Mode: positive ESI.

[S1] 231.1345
  m/z:70.0655 | abundance:5 | label:C4H8N+
  m/z:72.0811 | abundance:7 | label:C4H10N+
  m/z:84.0809 | abundance:5 | label:C5H10N+
  m/z:88.0758 | abundance:100 | label:C4H10NO+
  m/z:89.0790 | abundance:4
  m/z:100.0757 | abundance:10 | label:C5H10NO+
  m/z:116.0707 | abundance:4 | label:C5H10NO2+
  m/z:172.0968 | abundance:5 | label:C8H14NO3+
  m/z:214.1067 | abundance:4 | label:C10H16NO4+
  m/z:231.1341 | abundance:18 | label:precursor
-> Ion C10H19N2O4+, likely [M+H]+ of C10H18N2O4; structure open. Likely class: Carboxylic acids and derivatives. Estimated probability 0.96. Retention time: 0.3 min.

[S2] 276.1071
  m/z:70.0655 | abundance:4 | label:C4H8N+
  m/z:84.0446 | abundance:12 | label:C4H6NO+
  m/z:84.0810 | abundance:8 | label:C5H10N+
  m/z:96.0445 | abundance:6 | label:C5H6NO+
  m/z:98.0601 | abundance:8 | label:C5H8NO+
  m/z:125.0710 | abundance:6
  m/z:126.0550 | abundance:29 | label:C6H8NO2+
  m/z:138.0551 | abundance:100 | label:C7H8NO2+
  m/z:139.0586 | abundance:8
  m/z:144.0656 | abundance:23 | label:C6H10NO3+
  m/z:168.0657 | abundance:17 | label:C8H10NO3+
  m/z:186.0762 | abundance:12 | label:C8H12NO4+
  m/z:276.1071 | abundance:5 | label:precursor
-> Composition C11H18NO7+; not identified further. Estimated probability 1.00. Retention time: 0.4 min.

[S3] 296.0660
  m/z:58.0656 | abundance:6 | label:C3H8N+ dimethyliminium
  m/z:84.0810 | abundance:14 | label:C5H10N+
  m/z:86.0966 | abundance:17 | label:C5H12N+
  m/z:90.9767 | abundance:6
  m/z:104.1071 | abundance:100 | label:C5H14NO+ choline
  m/z:105.1104 | abundance:6
  m/z:130.0863 | abundance:7 | label:C6H12NO2+
  m/z:140.1434 | abundance:8
  m/z:169.9860 | abundance:10
  m/z:180.9043 | abundance:5
  m/z:236.9927 | abundance:29 | label:C5H11KO6P+ (piece *CCOP(=O)([O-])OCC(O)CO)
  m/z:296.0662 | abundance:28 | label:precursor
-> Best structure, with high confidence: Glycero-3-phosphocholine, C[N+](C)(C)CCOP(=O)([O-])OCC(O)CO (C8H20NO6P, [M+K]+). Likely class: Glycerophospholipids. Estimated probability 0.91. Retention time: 0.3 min.
Candidates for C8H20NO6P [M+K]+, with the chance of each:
Glycero-3-phosphocholine, C[N+](C)(C)CCOP(=O)([O-])OCC(O)CO, p=0.91
something else, p=0.09

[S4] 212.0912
  m/z:70.0655 | abundance:79 | label:C4H8N+
  m/z:81.0337 | abundance:19 | label:C5H5O+
  m/z:84.0810 | abundance:22 | label:C5H10N+
  m/z:87.0442 | abundance:19 | label:C4H7O2+
  m/z:108.0445 | abundance:15 | label:C6H6NO+
  m/z:110.0601 | abundance:17 | label:C6H8NO+
  m/z:116.0707 | abundance:19 | label:C5H10NO2+
  m/z:125.0710 | abundance:20
  m/z:126.0550 | abundance:23 | label:C6H8NO2+
  m/z:127.0867 | abundance:8
  m/z:150.0551 | abundance:7 | label:C8H8NO2+
  m/z:152.0707 | abundance:16 | label:C8H10NO2+
  m/z:153.0660 | abundance:9
  m/z:166.0858 | abundance:11 | label:C9H12NO2+
  m/z:167.1179 | abundance:7
  m/z:168.0656 | abundance:10 | label:C8H10NO3+
  m/z:169.0971 | abundance:13
  m/z:176.0705 | abundance:12 | label:C10H10NO2+
  m/z:194.0811 | abundance:69 | label:C10H12NO3+
  m/z:195.0756 | abundance:22
  m/z:195.1124 | abundance:14
  m/z:212.0909 | abundance:100 | label:precursor
-> Composition C10H14NO4+; not identified further. Estimated probability 1.00. Retention time: 0.4 min.

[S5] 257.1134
  m/z:70.0655 | abundance:70 | label:C4H8N+
  m/z:84.0447 | abundance:9 | label:C4H6NO+
  m/z:84.0810 | abundance:30 | label:C5H10N+
  m/z:86.0966 | abundance:18 | label:C5H12N+
  m/z:98.0601 | abundance:12 | label:C5H8NO+
  m/z:112.0758 | abundance:50 | label:C6H10NO+
  m/z:114.0663 | abundance:22
  m/z:115.0866 | abundance:11 | label:C5H11N2O+
  m/z:126.0555 | abundance:9 | label:C6H8NO2+
  m/z:152.0708 | abundance:44 | label:C8H10NO2+
  m/z:154.0865 | abundance:34 | label:C8H12NO2+
  m/z:179.0817 | abundance:18 | label:C9H11N2O2+
  m/z:180.0657 | abundance:100 | label:C9H10NO3+
  m/z:181.0689 | abundance:9
  m/z:194.0812 | abundance:42 | label:C10H12NO3+
  m/z:197.0922 | abundance:57 | label:C9H13N2O3+
  m/z:204.0658 | abundance:35 | label:C11H10NO3+
  m/z:222.0765 | abundance:83 | label:C11H12NO4+
  m/z:223.0794 | abundance:13
  m/z:238.1055 | abundance:9
  m/z:240.0858 | abundance:18 | label:C11H14NO5+
  m/z:257.1144 | abundance:16 | label:precursor
-> Tentative composition C11H17N2O5+. Estimated probability 0.67. Retention time: 0.5 min.
Candidates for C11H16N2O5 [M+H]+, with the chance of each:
NC(=O)CCC(NCc1ccc(CO)o1)C(=O)O, p=0.10
something else, p=0.90

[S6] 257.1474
  m/z:84.9599 | abundance:10
  m/z:140.0683 | abundance:100 | label:C5H11NNaO2+
  m/z:158.9283 | abundance:9
  m/z:176.9383 | abundance:8
  m/z:204.9335 | abundance:7
  m/z:232.9282 | abundance:20
  m/z:250.9390 | abundance:7
  m/z:257.1478 | abundance:8 | label:precursor
-> Composition C10H22N2NaO4+; not identified further. Estimated probability 0.96. Retention time: 0.2 min.

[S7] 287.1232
  m/z:70.0655 | abundance:36 | label:C4H8N+
  m/z:72.0812 | abundance:14 | label:C4H10N+
  m/z:82.0654 | abundance:9 | label:C5H8N+
  m/z:84.0810 | abundance:39 | label:C5H10N+
  m/z:86.0966 | abundance:11 | label:C5H12N+
  m/z:94.0654 | abundance:9 | label:C6H8N+
  m/z:114.0663 | abundance:11
  m/z:116.0707 | abundance:64 | label:C5H10NO2+
  m/z:129.1023 | abundance:100 | label:C6H13N2O+
  m/z:130.0864 | abundance:9 | label:C6H12NO2+
  m/z:130.1060 | abundance:9
  m/z:132.0656 | abundance:10 | label:C5H10NO3+
  m/z:147.0442 | abundance:33 | label:C9H7O2+
  m/z:153.1024 | abundance:10 | label:C8H13N2O+
  m/z:167.0341 | abundance:47 | label:C8H7O4+
  m/z:171.1131 | abundance:37 | label:C8H15N2O2+
  m/z:226.1077 | abundance:15 | label:C11H16NO4+
  m/z:241.1185 | abundance:11 | label:C11H17N2O4+
  m/z:242.0607 | abundance:9
  m/z:269.1128 | abundance:16 | label:C12H17N2O5+
  m/z:270.0966 | abundance:9 | label:C12H16NO6+
  m/z:287.1252 | abundance:21 | label:precursor
-> Ion C12H19N2O6+, likely [M+H]+ of C12H18N2O6; structure open. Likely class: Carboxylic acids and derivatives. Estimated probability 0.78. Retention time: 0.5 min.

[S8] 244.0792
  m/z:70.0655 | abundance:4 | label:C4H8N+
  m/z:72.0812 | abundance:2 | label:C4H10N+
  m/z:84.0810 | abundance:4 | label:C5H10N+
  m/z:86.0602 | abundance:1 | label:C4H8NO+
  m/z:100.0757 | abundance:1 | label:C5H10NO+
  m/z:112.0506 | abundance:6
  m/z:114.0664 | abundance:2
  m/z:116.0708 | abundance:2 | label:C5H10NO2+
  m/z:118.0864 | abundance:1 | label:C5H12NO2+
  m/z:124.0369 | abundance:1 | label:C4H7NNaO2+
  m/z:130.0864 | abundance:1 | label:C6H12NO2+
  m/z:143.0315 | abundance:2 | label:C4H8NaO4+
  m/z:153.1023 | abundance:5
  m/z:180.1136 | abundance:3
  m/z:184.0636 | abundance:2
  m/z:186.0999 | abundance:1
  m/z:198.1248 | abundance:2
  m/z:203.0529 | abundance:2 | label:C6H12NaO6+
  m/z:226.0689 | abundance:14 | label:C8H13NNaO5+
  m/z:227.0716 | abundance:1
  m/z:227.1026 | abundance:2
  m/z:244.0793 | abundance:100 | label:precursor
-> Ion C8H15NNaO6+, likely [M+Na]+ of C8H15NO6; structure open. Likely class: Organooxygen compounds. Estimated probability 0.92. Retention time: 0.3 min.
Candidates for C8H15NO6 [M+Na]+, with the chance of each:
N-acetylglucosamine, CC(=O)NC1C(O)OC(CO)C(O)C1O, p=0.45
N-Acetyl-D-Mannosamine, CC(=O)NC(C=O)C(O)C(O)C(O)CO, p=0.07
CN(C=O)C1C(O)OC(CO)C(O)C1O, p=0.07
something else, p=0.41

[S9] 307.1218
  m/z:84.0810 | abundance:6 | label:C5H10N+
  m/z:111.0440 | abundance:4 | label:C6H7O2+
  m/z:122.0714 | abundance:43 | label:C6H8N3+
  m/z:144.0479 | abundance:40 | label:C6H10NOS+
  m/z:164.0820 | abundance:100 | label:C8H10N3O+
  m/z:165.0858 | abundance:8
  m/z:307.1235 | abundance:9 | label:precursor
-> Ion C14H19N4O2S+, likely [M]+ of C14H19N4O2S; structure open. Likely class: Diazines. Estimated probability 0.96. Retention time: 0.4 min.
Candidates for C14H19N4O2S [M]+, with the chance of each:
CC(=O)Nc1nc(C)ncc1C[n+]1csc(CCO)c1C (in silico), p=0.20
CC(=O)OCCc1sc[n+](Cc2cnc(C)nc2N)c1C, p=0.09
CC(=O)Nc1ccc(C[n+]2csc(CCO)c2C)c(N)n1, p=0.03
something else, p=0.68

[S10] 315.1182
  m/z:70.0655 | abundance:54 | label:C4H8N+
  m/z:84.0810 | abundance:73 | label:C5H10N+
  m/z:97.0285 | abundance:34 | label:C5H5O2+
  m/z:116.0707 | abundance:41 | label:C5H10NO2+
  m/z:121.0285 | abundance:27 | label:C7H5O2+
  m/z:122.0713 | abundance:29
  m/z:123.0552 | abundance:44 | label:C6H7N2O+
  m/z:167.0703 | abundance:60 | label:C9H11O3+
  m/z:177.0545 | abundance:39 | label:C10H9O3+
  m/z:179.0342 | abundance:30 | label:C9H7O4+
  m/z:209.0801 | abundance:24 | label:C11H13O4+
  m/z:210.0761 | abundance:57 | label:C10H12NO4+
  m/z:212.0918 | abundance:43 | label:C10H14NO4+
  m/z:226.0691 | abundance:26
  m/z:236.0556 | abundance:23 | label:C11H10NO5+
  m/z:237.0873 | abundance:23 | label:C11H13N2O4+
  m/z:238.0709 | abundance:100 | label:C11H12NO5+
  m/z:252.0860 | abundance:32 | label:C12H14NO5+
  m/z:255.0974 | abundance:75 | label:C11H15N2O5+
  m/z:262.0708 | abundance:41 | label:C13H12NO5+
  m/z:280.0811 | abundance:95 | label:C13H14NO6+
  m/z:315.1161 | abundance:43 | label:precursor
-> Precursor ion composition C13H19N2O7+; no structure assigned. Retention time: 0.4 min.

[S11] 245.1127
  m/z:70.0655 | abundance:60 | label:C4H8N+
  m/z:72.0811 | abundance:29 | label:C4H10N+
  m/z:84.0446 | abundance:27 | label:C4H6NO+
  m/z:84.0810 | abundance:46 | label:C5H10N+
  m/z:86.0966 | abundance:31 | label:C5H12N+
  m/z:100.0758 | abundance:13 | label:C5H10NO+
  m/z:102.0551 | abundance:11 | label:C4H8NO2+
  m/z:113.0347 | abundance:16 | label:C4H5N2O2+
  m/z:116.0707 | abundance:100 | label:C5H10NO2+
  m/z:128.0708 | abundance:12 | label:C6H10NO2+
  m/z:129.1023 | abundance:16 | label:C6H13N2O+
  m/z:130.0500 | abundance:15 | label:C5H8NO3+
  m/z:130.0863 | abundance:16 | label:C6H12NO2+
  m/z:143.1181 | abundance:14 | label:C7H15N2O+
  m/z:147.1130 | abundance:11 | label:C6H15N2O2+
  m/z:167.0817 | abundance:23 | label:C8H11N2O2+
  m/z:200.0553 | abundance:23 | label:C8H10NO5+
  m/z:200.1282 | abundance:14
  m/z:209.0922 | abundance:16 | label:C10H13N2O3+
  m/z:227.1030 | abundance:20 | label:C10H15N2O4+
  m/z:228.0862 | abundance:24 | label:C10H14NO5+
  m/z:245.1135 | abundance:40 | label:precursor
-> Ion C10H17N2O5+, likely [M+H]+ of C10H16N2O5; structure open. Likely class: Carboxylic acids and derivatives. Estimated probability 0.99. Retention time: 0.4 min.
Candidates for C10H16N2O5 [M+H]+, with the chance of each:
Glu-Pro, NC(CCC(=O)O)C(=O)N1CCCC1C(=O)O, p=0.09
gamma-Glutamylproline, NC(CCC(=O)N1CCCC1C(=O)O)C(=O)O, p=0.06
something else, p=0.85

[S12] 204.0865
  m/z:60.0449 | abundance:15 | label:C2H6NO+
  m/z:72.0811 | abundance:9 | label:C4H10N+
  m/z:84.0446 | abundance:35 | label:C4H6NO+
  m/z:84.0810 | abundance:19 | label:C5H10N+
  m/z:87.0442 | abundance:14 | label:C4H7O2+
  m/z:96.0445 | abundance:18 | label:C5H6NO+
  m/z:97.0285 | abundance:10 | label:C5H5O2+
  m/z:98.0601 | abundance:21 | label:C5H8NO+
  m/z:100.0758 | abundance:23 | label:C5H10NO+
  m/z:114.0663 | abundance:12
  m/z:123.0791 | abundance:11
  m/z:126.0550 | abundance:67 | label:C6H8NO2+
  m/z:129.1023 | abundance:10
  m/z:138.0550 | abundance:100 | label:C7H8NO2+
  m/z:144.0656 | abundance:57 | label:C6H10NO3+
  m/z:145.0606 | abundance:12
  m/z:146.0448 | abundance:31 | label:C5H8NO4+
  m/z:158.0814 | abundance:10 | label:C7H12NO3+
  m/z:159.0764 | abundance:14
  m/z:168.0656 | abundance:15 | label:C8H10NO3+
  m/z:186.0761 | abundance:16 | label:C8H12NO4+
  m/z:204.0859 | abundance:11 | label:precursor
-> Composition C8H14NO5+; not identified further. Likely class: Organooxygen compounds. Possibly formed in the source. Estimated probability 1.00. Retention time: 0.3 min.

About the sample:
Organism: Mus musculus
MS platform: Q Exactive
Preparation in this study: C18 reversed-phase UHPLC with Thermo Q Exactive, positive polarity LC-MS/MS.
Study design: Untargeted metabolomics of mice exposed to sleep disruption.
Method: C18 reversed-phase UHPLC, positive mode, Q Exactive
Strain: C57BL/6N
Treatment: sleep disruption (group not specified)
Data set: ONR MouseStudy
MassIVE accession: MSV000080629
